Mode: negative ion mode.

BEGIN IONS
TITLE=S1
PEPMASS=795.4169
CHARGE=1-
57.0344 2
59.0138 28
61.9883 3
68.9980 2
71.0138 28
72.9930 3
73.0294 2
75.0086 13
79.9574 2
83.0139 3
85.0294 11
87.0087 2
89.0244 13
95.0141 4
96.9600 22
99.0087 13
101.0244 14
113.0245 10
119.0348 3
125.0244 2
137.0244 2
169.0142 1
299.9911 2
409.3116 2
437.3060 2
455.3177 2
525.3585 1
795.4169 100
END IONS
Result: Ion C41H63O15-, likely [M-H]- of C41H64O15; structure open. (p = 0.97). CE 27.5.
Peak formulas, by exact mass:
- m/z 57.0344 C3H5O-
- m/z 59.0138 C2H3O2-
- m/z 68.9980 C3HO2-
- m/z 71.0138 C3H3O2-
- m/z 72.9930 C2HO3-
- m/z 73.0294 C3H5O2-
- m/z 75.0086 C2H3O3-
- m/z 83.0139 C4H3O2-
- m/z 85.0294 C4H5O2-
- m/z 87.0087 C3H3O3-
- m/z 89.0244 C3H5O3-
- m/z 95.0141 C5H3O2-
- m/z 99.0087 C4H3O3-
- m/z 101.0244 C4H5O3-
- m/z 113.0245 C5H5O3-
- m/z 119.0348 C4H7O4-
- m/z 125.0244 C6H5O3-
- m/z 137.0244 C7H5O3-
- m/z 169.0142 C7H5O5-
- m/z 409.3116 C28H41O2-
- m/z 437.3060 C29H41O3-
- m/z 455.3177 C29H43O4-
- m/z 525.3585 C33H49O5-
- m/z 795.4169 precursor

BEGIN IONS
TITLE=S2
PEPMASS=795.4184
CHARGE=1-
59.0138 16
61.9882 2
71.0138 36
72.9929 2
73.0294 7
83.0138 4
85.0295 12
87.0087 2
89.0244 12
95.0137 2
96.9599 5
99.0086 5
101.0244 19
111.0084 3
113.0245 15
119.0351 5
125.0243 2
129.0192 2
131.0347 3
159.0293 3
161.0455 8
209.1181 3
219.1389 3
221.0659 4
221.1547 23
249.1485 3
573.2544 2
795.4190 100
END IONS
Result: Ion C41H63O15-, likely [M-H]- of C41H64O15; structure open. (p = 0.95). CE 27.5.
Peak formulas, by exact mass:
- m/z 59.0138 C2H3O2-
- m/z 71.0138 C3H3O2-
- m/z 72.9929 C2HO3-
- m/z 73.0294 C3H5O2-
- m/z 83.0138 C4H3O2-
- m/z 85.0295 C4H5O2-
- m/z 87.0087 C3H3O3-
- m/z 89.0244 C3H5O3-
- m/z 95.0137 C5H3O2-
- m/z 99.0086 C4H3O3-
- m/z 101.0244 C4H5O3-
- m/z 111.0084 C5H3O3-
- m/z 113.0245 C5H5O3-
- m/z 119.0351 C4H7O4-
- m/z 125.0243 C6H5O3-
- m/z 129.0192 C5H5O4-
- m/z 131.0347 C5H7O4-
- m/z 159.0293 C6H7O5-
- m/z 161.0455 C6H9O5-
- m/z 209.1181 C12H17O3-
- m/z 219.1389 C14H19O2-
- m/z 221.1547 C14H21O2-
- m/z 573.2544 C27H41O13-
- m/z 795.4190 precursor

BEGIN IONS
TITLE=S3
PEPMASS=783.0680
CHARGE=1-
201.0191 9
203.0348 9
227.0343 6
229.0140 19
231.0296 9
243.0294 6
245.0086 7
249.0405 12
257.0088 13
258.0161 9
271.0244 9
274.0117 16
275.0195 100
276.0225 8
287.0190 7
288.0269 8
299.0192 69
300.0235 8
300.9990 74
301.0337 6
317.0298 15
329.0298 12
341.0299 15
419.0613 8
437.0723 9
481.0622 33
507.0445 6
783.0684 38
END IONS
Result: The ion is C34H23O22-. (p = 1.00). CE 27.5.
Peak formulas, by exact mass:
- m/z 203.0348 C11H7O4-
- m/z 231.0296 C12H7O5-
- m/z 249.0405 C12H9O6-
- m/z 275.0195 C13H7O7-
- m/z 317.0298 C15H9O8-
- m/z 329.0298 C16H9O8-
- m/z 341.0299 C17H9O8-
- m/z 419.0613 C19H15O11-
- m/z 507.0445 C21H15O15-
- m/z 783.0684 precursor

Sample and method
Species named by the depositors: Camellia sinensis
Mass spectrometer: Q Exactive
Study: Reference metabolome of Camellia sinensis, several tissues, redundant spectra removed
